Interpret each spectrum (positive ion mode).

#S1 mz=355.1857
70.0654  256 [C4H8N+]
72.0810  321 [C4H10N+]
81.0336  148 [C5H5O+]
86.0964  214 [C5H12N+]
89.0597  219 [C4H9O2+]
116.0705  233 [C5H10NO2+]
144.0808  261 [C10H10N+]
151.0501  230 [C7H7N2O2+]
164.1069  689 [C10H14NO+]
170.0809  164 [C8H12NO3+]
178.1225  133 [C11H16NO+]
194.0809  189 [C10H12NO3+]
210.1125  130 [C11H16NO3+]
212.1281  248 [C11H18NO3+]
221.1648  417 [C13H21N2O+]
222.1684  123
307.1643  999 [C16H23N2O4+ (loss of CH4O2)]
355.1868  398 [precursor]
The ion is C17H27N2O6+. It comes off at 79 s.
Possible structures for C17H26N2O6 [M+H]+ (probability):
- CC(CC(C)C(=O)N1CCCC1C(=O)O)C(=O)N1CCCC1C(=O)O, p=0.20
- CC(C)CC1C(=O)N2CCCC2C2(O)OC(C(=O)O)(C(C)C)C(=O)N12, p=0.06
- something else, p=0.74

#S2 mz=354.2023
70.0654  144 [C4H8N+]
72.0810  338 [C4H10N+]
84.0809  93 [C5H10N+]
86.0965  136 [C5H12N+]
89.0597  138
108.0808  90 [C7H10N+]
116.0707  84 [C5H10NO2+]
136.0757  111 [C8H10NO+]
144.0809  73 [C10H10N+]
144.1022  72 [C7H14NO2+]
148.0755  123 [C9H10NO+]
178.1226  260 [C11H16NO+]
194.0812  450 [C10H12NO3+]
195.0850  108
221.1650  999 [C13H21N2O+]
249.1596  158 [C14H21N2O2+]
336.1920  120 [C17H26N3O4+ (loss of H2O)]
354.2025  178 [precursor]
Tentative composition C17H28N3O5+. It comes off at 88 s.

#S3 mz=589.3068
70.0654  999 [C4H8N+]
86.0964  311 [C5H12N+]
98.0601  345 [C5H8NO+]
126.0548  194 [C6H8NO2+]
144.0808  172 [C10H10N+]
164.1069  463 [C10H14NO+]
194.1176  511 [C11H16NO2+]
212.1279  482 [C11H18NO3+]
213.1232  552 [C10H17N2O3+]
217.1179  595 [C9H17N2O4+]
230.1387  812 [C11H20NO4+]
248.1490  187 [C11H22NO5+]
261.1594  642 [C15H21N2O2+]
291.1696  637 [C16H23N2O3+]
309.1800  638 [C16H25N2O4+]
314.1704  638 [C14H24N3O5+]
505.2653  390
535.2761  231 [C26H39N4O8+ (loss of 3 H2O)]
C26H45N4O11+; most likely C26H44N4O11 as [M+H]+. No structure assigned. It comes off at 89 s.

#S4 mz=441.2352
70.0654  813 [C4H8N+]
72.0810  204 [C4H10N+]
86.0965  147 [C5H12N+]
113.1073  92 [C6H13N2+]
116.0706  470 [C5H10NO2+]
136.0756  110 [C8H10NO+]
144.0808  55 [C10H10N+]
145.1334  80 [C7H17N2O+]
169.1335  183 [C9H17N2O+]
197.1286  90 [C10H17N2O2+]
201.1226  54 [C9H17N2O3+]
213.1233  999 [C10H17N2O3+]
214.1270  59
227.1025  144 [C10H15N2O4+]
326.1704  66 [C15H24N3O5+]
357.1447  80
359.1614  69 [C19H23N2O5+ (loss of CH10N2O2)]
405.1649  77
C20H33N4O7+; most likely C20H32N4O7 as [M+H]+. No structure assigned. It comes off at 92 s.
Possible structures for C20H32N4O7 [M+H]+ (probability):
- CC(C)C(NC(=O)C1CCCN1)C(=O)NC(CCC(=O)O)C(=O)N1CCCC1C(=O)O (in silico), p=0.11
- something else, p=0.89

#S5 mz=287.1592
69.0702  56 [C5H9+]
70.0654  197 [C4H8N+]
72.0811  57 [C4H10N+]
76.0396  39
84.0445  43 [C4H6NO+]
84.0809  60 [C5H10N+]
86.0965  389 [C5H12N+]
88.0394  42 [C3H6NO2+]
98.0964  71 [C6H12N+]
116.0706  517 [C5H10NO2+]
121.0649  34
123.0545  68 [C6H7N2O+]
128.0705  49 [C6H10NO2+]
131.1176  39
143.1179  225 [C7H15N2O+]
144.1019  999 [C7H14NO2+]
171.1130  46 [C8H15N2O2+]
270.0726  43
C13H23N2O5+; most likely C13H22N2O5 as [M+H]+. No structure assigned. Likely class: Carboxylic acids and derivatives. It comes off at 95 s.

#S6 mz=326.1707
70.0654  821 [C4H8N+]
72.0810  91 [C4H10N+]
84.0445  68 [C4H6NO+]
84.0808  51 [C5H10N+]
86.0965  193 [C5H12N+]
89.0597  133 [C4H9O2+]
98.0601  38
110.0714  44 [C5H8N3+]
116.0706  999 [C5H10NO2+]
133.0858  64
183.1129  182 [C9H15N2O2+]
183.1490  208 [C10H19N2O+]
211.1439  172 [C11H19N2O2+]
213.1233  483 [C10H17N2O3+]
229.1549  40 [C11H21N2O3+ (loss of C4H3NO2)]
280.1650  128 [C14H22N3O3+ (loss of CH2O2)]
299.0914  37
326.1707  130 [precursor]
The ion is C15H24N3O5+. This ion alone may not settle the call. It comes off at 102 s.

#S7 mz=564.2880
70.0653  111 [C4H8N+]
72.0810  172 [C4H10N+]
86.0965  999 [C5H12N+]
114.0913  145 [C6H12NO+]
116.0706  105 [C5H10NO2+]
133.0608  431 [C4H9N2O3+]
143.1181  119 [C7H15N2O+]
171.1127  234 [C8H15N2O2+]
181.0972  243 [C9H13N2O2+]
198.1124  84 [C10H16NO3+]
199.1075  729 [C9H15N2O3+]
227.1398  76 [C11H19N2O3+]
246.1447  118 [C10H20N3O4+]
247.1075  74 [C13H15N2O3+]
255.1332  286 [C12H19N2O4+]
283.1283  233 [C13H19N2O5+]
312.1905  84 [C15H26N3O4+]
368.2183  142 [C18H30N3O5+]
C23H42N5O11+; most likely C23H41N5O11 as [M+H]+. No structure assigned. It comes off at 108 s.

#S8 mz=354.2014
70.0654  36
86.0965  48 [C5H12N+]
108.0807  69 [C7H10N+]
116.0706  36
136.0757  102 [C8H10NO+]
148.0757  40 [C9H10NO+]
153.1023  24
178.1226  176 [C11H16NO+]
194.0811  139 [C10H12NO3+]
194.1173  41 [C11H16NO2+]
195.0847  28
206.1175  25
221.1650  999 [C13H21N2O+]
222.1681  61
249.1595  181 [C14H21N2O2+]
311.1598  35
336.1915  39
354.2025  155 [precursor]
Tentative composition C17H28N3O5+. It comes off at 118 s.

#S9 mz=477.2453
70.0654  48 [C4H8N+]
86.0965  56 [C5H12N+]
110.0712  999 [C5H8N3+]
116.0705  145 [C5H10NO2+]
156.0767  49 [C6H10N3O2+]
197.1282  53 [C10H17N2O2+]
204.0871  29
235.1190  74 [C11H15N4O2+]
251.1386  104 [C13H19N2O3+]
279.1333  80 [C14H19N2O4+]
281.1487  26
299.1593  39
317.1697  30
334.1869  72 [C16H24N5O3+]
362.1821  191 [C17H24N5O4+]
380.1926  26
394.1956  42
477.2456  120 [precursor]
C22H33N6O6+; most likely C22H32N6O6 as [M+H]+. No structure assigned. It comes off at 119 s.
Possible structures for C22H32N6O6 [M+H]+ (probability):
- CC(C)CC(NC(=O)C1CCC(=O)N1)C(=O)NC(Cc1cnc[nH]1)C(=O)N1CCCC1C(=O)O (in silico), p=0.09
- CCC(C)C(NC(=O)C1CCC(=O)N1)C(=O)NC(Cc1cnc[nH]1)C(=O)N1CCCC1C(=O)O (in silico), p=0.07
- something else, p=0.84

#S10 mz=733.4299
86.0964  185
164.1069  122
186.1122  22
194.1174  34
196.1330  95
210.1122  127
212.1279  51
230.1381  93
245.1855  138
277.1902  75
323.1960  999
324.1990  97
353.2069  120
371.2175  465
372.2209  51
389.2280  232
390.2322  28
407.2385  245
No confident match or formula. It comes off at 121 s.

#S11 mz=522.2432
70.0654  902 [C4H8N+]
86.0964  187 [C5H12N+]
98.0600  161 [C5H8NO+]
116.0705  335 [C5H10NO2+]
120.0807  240 [C8H10N+]
198.0911  458 [C13H12NO+]
210.0913  254 [C14H12NO+]
213.1233  786 [C10H17N2O3+]
217.1337  131 [C13H17N2O+]
228.1020  535 [C14H14NO2+]
246.1126  354 [C14H16NO3+]
264.1224  723 [C14H18NO4+]
295.1432  704 [C18H19N2O2+]
325.1539  451 [C19H21N2O3+]
343.1651  999 [C19H23N2O4+]
438.2021  608 [C24H28N3O5+ (loss of CH8O4)]
468.2122  251 [C25H30N3O6+ (loss of 3 H2O)]
486.2229  616 [C25H32N3O7+ (loss of 2 H2O)]
C25H36N3O9+; most likely C25H35N3O9 as [M+H]+. No structure assigned. It comes off at 121 s.
Possible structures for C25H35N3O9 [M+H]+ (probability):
- O=C(CNC(Cc1ccccc1)C(=O)N1CCCC1C(=O)N1CCCC1C(=O)O)C(O)C(O)C(O)CO (in silico), p=0.14
- O=C(O)C1CCCN1C(=O)C1CCCN1C(=O)C(Cc1ccccc1)NCC1(O)OC(CO)C(O)C1O (in silico), p=0.04
- something else, p=0.82

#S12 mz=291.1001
70.0654  97 [C4H8N+]
72.0810  69 [C4H10N+]
84.0809  51 [C5H10N+]
86.0965  100 [C5H12N+]
100.0215  151 [C4H6NS+]
105.0005  46 [C3H5O2S+]
116.0706  56 [C5H10NO2+]
130.1227  128 [C7H16NO+]
131.1262  110
132.0842  34
146.0270  999 [C5H8NO2S+]
156.0810  47 [C11H10N+]
177.0222  57 [C6H9O4S+]
188.0706  50 [C11H10NO2+]
223.0277  34
228.1228  37
245.0950  82 [C10H17N2O3S+ (loss of CH2O2)]
291.1004  95 [precursor]
C11H19N2O5S+; most likely C11H18N2O5S as [M+H]+. No structure assigned. Likely class: Carboxylic acids and derivatives. It comes off at 132 s.
Possible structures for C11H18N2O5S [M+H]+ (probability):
- CC(C)C(NC(=O)C1CSCC(C(=O)O)N1)C(=O)O (in silico), p=0.09
- CC(C)C(NC(=O)C1(C)NC(C(=O)O)CS1)C(=O)O (in silico), p=0.08
- something else, p=0.83

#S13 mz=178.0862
56.9652  32
118.0650  52 [C8H8N+ (loss of C2H4O2)]
132.0443  97 [C8H6NO+ (loss of C2H6O)]
132.0807  228 [C9H10N+ (loss of CH2O2)]
142.0650  29
160.0757  999 [C10H10NO+ (loss of H2O)]
161.0792  59
178.0861  124 [precursor]
C10H12NO2+; most likely C10H11NO2 as [M+H]+. No structure assigned. It comes off at 135 s.
Possible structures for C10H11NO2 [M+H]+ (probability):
- 3-(2-hydroxyethyl)-1,3-dihydroindol-2-one, O=C1Nc2ccccc2C1CCO, p=0.06
- 3-hydroxy-1,3,4,5-tetrahydro-1-benzazepin-2-one, O=C1Nc2ccccc2CCC1O, p=0.06
- 3a-Hydroxyfuroindoline, OC12CCOC1Nc1ccccc12, p=0.04
- CC1c2ccccc2NC(=O)C1O (in silico), p=0.03
- something else, p=0.81

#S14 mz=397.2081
70.0654  999 [C4H8N+]
71.0686  20
169.0606  26
183.0764  30
183.1490  139 [C10H19N2O+]
229.1545  229 [C11H21N2O3+]
266.1130  133 [C12H16N3O4+]
351.2025  125 [C17H27N4O4+ (loss of CH2O2)]
C18H29N4O6+; most likely C18H28N4O6 as [M+H]+. No structure assigned. Likely class: Polypeptides. It comes off at 137 s.
Possible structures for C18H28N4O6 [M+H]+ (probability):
- CCC(C)C(NC(=O)C1CCCN1C(=O)CNC(=O)C1CCC(=O)N1)C(=O)O (in silico), p=0.11
- CC(C)CC(NC(=O)C1CCCN1C(=O)CNC(=O)C1CCC(=O)N1)C(=O)O (in silico), p=0.03
- something else, p=0.86

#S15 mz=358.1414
56.0499  32
70.0654  267 [C4H8N+]
72.0810  33
84.0444  37
84.0808  57 [C5H10N+]
86.0965  215 [C5H12N+]
89.0597  46 [C4H9O2+]
116.0705  999 [C5H10NO2+]
117.0740  31
129.1021  106 [C6H13N2O+]
133.0858  22
167.0815  260 [C8H11N2O2+]
205.0910  40
215.0849  33
215.1395  23
229.1546  39
243.1332  33
C15H24N3O5S+; most likely C15H23N3O5S as [M+H]+. No structure assigned. It comes off at 141 s.
Possible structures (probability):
- CSCCC(NC(=O)C1CCC(=O)N1)C(=O)N1CCCC1C(=O)O as [M+H]+ (in silico), p=0.20
- Glu-Met-Pro, CSCCC(NC(=O)C(N)CCC(=O)O)C(=O)N1CCCC1C(=O)O as [M+H-H2O]+, p=0.05
- something else, p=0.75

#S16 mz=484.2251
70.0654  856 [C4H8N+]
72.0811  127 [C4H10N+]
84.0444  110 [C4H6NO+]
84.0809  147 [C5H10N+]
86.0965  750 [C5H12N+]
96.0442  108 [C5H6NO+]
116.0705  999 [C5H10NO2+]
126.0548  150 [C6H8NO2+]
164.1069  152 [C10H14NO+]
187.1075  119 [C8H15N2O3+]
192.0653  340 [C10H10NO3+]
212.1282  132 [C11H18NO3+]
213.1232  198 [C10H17N2O3+]
220.0605  269 [C11H10NO4+]
230.1385  180 [C11H20NO4+]
350.1712  168 [C17H24N3O5+]
400.1865  168 [C21H26N3O5+ (loss of CH8O4)]
430.1968  254 [C22H28N3O6+ (loss of 3 H2O)]
C22H34N3O9+; most likely C22H33N3O9 as [M+H]+. No structure assigned. It comes off at 147 s.

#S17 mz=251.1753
69.0701  31
70.0654  57 [C4H8N+]
84.0808  31
86.0964  999 [C5H12N+]
87.0996  28
116.0705  45 [C5H10NO2+]
121.0647  446 [C8H9O+]
129.1021  42 [C6H13N2O+]
136.0756  64 [C8H10NO+]
138.0913  303 [C8H12NO+]
165.0545  26
182.0810  33
206.0698  21
251.1750  187 [precursor]
C14H23N2O2+; most likely C14H22N2O2 as [M+H]+. No structure assigned. It comes off at 148 s.

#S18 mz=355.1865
70.0654  301 [C4H8N+]
86.0964  155 [C5H12N+]
97.0284  135 [C5H5O2+]
139.0865  166 [C7H11N2O+]
166.1226  84 [C10H16NO+]
167.0815  139 [C8H11N2O2+]
194.1174  455 [C11H16NO2+]
211.1440  999 [C11H19N2O2+]
212.1283  481 [C11H18NO3+]
212.1472  70
221.1284  115 [C12H17N2O2+]
223.1441  126 [C12H19N2O2+]
235.1073  65 [C12H15N2O3+]
309.1800  637 [C16H25N2O4+ (loss of CH2O2)]
319.1648  633 [C17H23N2O4+ (loss of 2 H2O)]
320.1688  67
337.1752  111 [C17H25N2O5+ (loss of H2O)]
355.1862  867 [precursor]
C17H27N2O6+; most likely C17H26N2O6 as [M+H]+. No structure assigned. It comes off at 150 s.
Possible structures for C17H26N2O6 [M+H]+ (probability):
- CC(C)CC1C(=O)N2CCCC2C2(O)OC(C(=O)O)(C(C)C)C(=O)N12, p=0.27
- something else, p=0.73

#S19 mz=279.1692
69.0702  61 [C5H9+]
70.0654  69 [C4H8N+]
72.0810  35 [C4H10N+]
84.0808  53 [C5H10N+]
86.0965  999 [C5H12N+]
108.0446  27
116.0705  33 [C5H10NO2+]
120.0808  509 [C8H10N+]
121.0649  25
124.0870  66
132.1020  27 [C6H14NO2+]
156.0113  42
165.0909  74
166.0860  60 [C9H12NO2+]
167.0813  107
204.0439  106
233.1654  23
279.1699  76 [precursor]
[M+H]+ of C15H22N2O3. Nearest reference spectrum H-Leu-Phe-OH, O=C(NC(Cc1ccccc1)C(=O)O)C(N)CC(C)C; the fit is partial, so an isomer is as likely. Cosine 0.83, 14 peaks. It comes off at 153 s.

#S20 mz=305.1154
70.0654  110 [C4H8N+]
72.0811  26
84.0445  28
84.0808  36
86.0965  127 [C5H12N+]
86.9900  21
100.0215  186 [C4H6NS+]
105.0005  51 [C3H5O2S+]
116.0706  37
146.0270  999 [C5H8NO2S+]
146.0583  20
147.0309  27
227.0856  30
259.1105  60 [C11H19N2O3S+ (loss of CH2O2)]
305.1156  71 [precursor]
C12H21N2O5S+; most likely C12H20N2O5S as [M+H]+. No structure assigned. It comes off at 154 s.

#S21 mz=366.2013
60.0448  80 [C2H6NO+]
70.0654  234 [C4H8N+]
72.0810  46 [C4H10N+]
84.0809  91 [C5H10N+]
86.0965  999 [C5H12N+]
110.0713  205 [C5H8N3+]
116.0706  102 [C5H10NO2+]
120.0807  270 [C8H10N+]
125.1072  54 [C7H13N2+]
128.1071  36
155.1179  55 [C8H15N2O+]
166.0863  453 [C9H12NO2+]
173.1285  342 [C8H17N2O2+]
201.1233  354 [C9H17N2O3+]
207.1129  89 [C11H15N2O2+]
229.1546  98 [C11H21N2O3+]
253.1181  357 [C12H17N2O4+]
366.2034  40 [precursor]
C18H28N3O5+; most likely C18H27N3O5 as [M+H]+. No structure assigned. It comes off at 157 s.
Possible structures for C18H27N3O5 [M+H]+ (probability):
- Ile-Ser-Phe, CCC(C)C(N)C(=O)NC(CO)C(=O)NC(Cc1ccccc1)C(=O)O, p=0.50
- Leu-Ser-Phe, CC(C)CC(N)C(=O)NC(CO)C(=O)NC(Cc1ccccc1)C(=O)O, p=0.12
- something else, p=0.38

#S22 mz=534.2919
70.0653  770 [C4H8N+]
86.0964  240 [C5H12N+]
116.0705  182 [C5H10NO2+]
181.0968  28
183.1490  46 [C10H19N2O+]
211.1439  71 [C11H19N2O2+]
213.1232  999 [C10H17N2O3+]
214.1265  51
326.2069  59 [C16H28N3O4+]
C26H40N5O7+; most likely C26H39N5O7 as [M+H]+. No structure assigned. It comes off at 159 s.

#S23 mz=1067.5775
70.0654  470 [C4H8N+]
86.0965  133 [C5H12N+]
116.0705  114 [C5H10NO2+]
183.1492  38
211.1441  61 [C11H19N2O2+]
213.1233  999 [C10H17N2O3+]
214.1267  43
326.2070  110
The ion is C52H79N10O14+. It comes off at 164 s.

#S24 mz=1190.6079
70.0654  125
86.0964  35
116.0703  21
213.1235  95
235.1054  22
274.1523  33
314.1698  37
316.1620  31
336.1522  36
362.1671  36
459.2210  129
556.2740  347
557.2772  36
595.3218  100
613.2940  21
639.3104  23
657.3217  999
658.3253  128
No annotation. It comes off at 164 s.

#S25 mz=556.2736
70.0654  55 [C4H8N+]
86.0964  30 [C5H12N+]
116.0706  55 [C5H10NO2+]
138.0525  107 [C5H9NNaO2+]
203.0792  16 [C9H12N2NaO2+]
213.1232  18 [C10H17N2O3+]
230.0901  45 [C10H13N3NaO2+]
231.0739  42 [C10H12N2NaO3+]
235.1053  77 [C10H16N2NaO3+]
249.0843  61 [C10H14N2NaO4+]
251.1365  24 [C11H20N2NaO3+]
316.1629  103
344.1586  33
348.1895  25 [C16H27N3NaO4+]
362.1687  180
459.2212  336 [C21H32N4NaO6+ (loss of C5H7NO)]
460.2245  32
556.2741  999 [precursor]
C26H39N5NaO7+; most likely C26H39N5O7 as [M+Na]+. No structure assigned. It comes off at 165 s.
Possible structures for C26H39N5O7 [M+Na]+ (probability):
- CCC(C)C(NC(=O)C1CCCN1C(=O)C1CCC(=O)N1)C(=O)N1CCCC1C(=O)N1CCCC1C(=O)O (in silico), p=0.09
- CC(C)CC(NC(=O)C1CCCN1C(=O)C1CCC(=O)N1)C(=O)N1CCCC1C(=O)N1CCCC1C(=O)O (in silico), p=0.04
- something else, p=0.87

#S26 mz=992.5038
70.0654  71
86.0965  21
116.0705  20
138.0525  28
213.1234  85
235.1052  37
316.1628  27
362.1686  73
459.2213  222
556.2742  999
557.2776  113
Unknown. It comes off at 166 s.

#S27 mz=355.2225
70.0654  640 [C4H8N+]
72.0810  92 [C4H10N+]
73.0286  106 [C3H5O2+]
73.0650  614 [C4H9O+]
82.0652  389 [C5H8N+]
84.0808  717 [C5H10N+]
86.0965  322 [C5H12N+]
89.0597  999
98.0601  119 [C5H8NO+]
116.0705  411 [C5H10NO2+]
117.0909  581 [C6H13O2+]
126.0549  89 [C6H8NO2+]
130.0863  162 [C6H12NO2+]
133.0858  384
157.0603  95 [C6H9N2O3+]
291.2061  145 [C17H27N2O2+ (loss of CH2O2 + H2O)]
309.2161  182 [C17H29N2O3+ (loss of CH2O2)]
355.2235  360 [precursor]
The ion is C18H31N2O5+. It comes off at 173 s.

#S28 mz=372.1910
70.0654  208 [C4H8N+]
84.0808  227 [C5H10N+]
86.0964  43 [C5H12N+]
89.0597  139
100.0756  40
116.0705  22
120.0807  45 [C8H10N+]
128.0705  579 [C6H10NO2+]
132.0806  999 [C9H10N+]
133.0851  95
201.1384  996 [C13H17N2+]
202.1417  55
229.1334  387 [C14H17N2O+]
230.1368  28
257.1280  449 [C15H17N2O2+]
258.1313  29
275.1384  186 [C15H19N2O3+ (loss of C5H7NO)]
372.1922  71 [precursor]
C20H26N3O4+; most likely C20H25N3O4 as [M+H]+. No structure assigned. Likely class: Carboxylic acids and derivatives. It comes off at 176 s.

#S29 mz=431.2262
70.0654  746 [C4H8N+]
85.0284  196 [C4H5O2+]
86.0965  218 [C5H12N+]
87.0440  120 [C4H7O2+]
89.0597  313
103.0389  139 [C4H7O3+]
116.0705  411 [C5H10NO2+]
120.0807  769 [C8H10N+]
133.0859  158
141.1021  684 [C7H13N2O+]
169.0971  999 [C8H13N2O2+]
213.1234  158 [C10H17N2O3+]
217.1338  123 [C13H17N2O+]
245.1282  67 [C14H17N2O2+]
263.1386  155 [C14H19N2O3+]
288.1694  62 [C16H22N3O2+]
316.1653  288 [C17H22N3O3+]
431.2232  145
C22H31N4O5+; most likely C22H30N4O5 as [M+H]+. No structure assigned. It comes off at 178 s.
Possible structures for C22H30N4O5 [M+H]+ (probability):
- CC(N)C(=O)N1CCCC1C(=O)NC(Cc1ccccc1)C(=O)N1CCCC1C(=O)O (in silico), p=0.22
- something else, p=0.78

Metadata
Organism or sample type: Homo sapiens
Mass spectrometer: Q Exactive
Study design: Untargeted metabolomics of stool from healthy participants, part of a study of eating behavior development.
Extract: ethanol-water (9:1)
Material: stool
Method: C18 RP-UHPLC, Q Exactive, positive mode
Clinical group: healthy
Dataset: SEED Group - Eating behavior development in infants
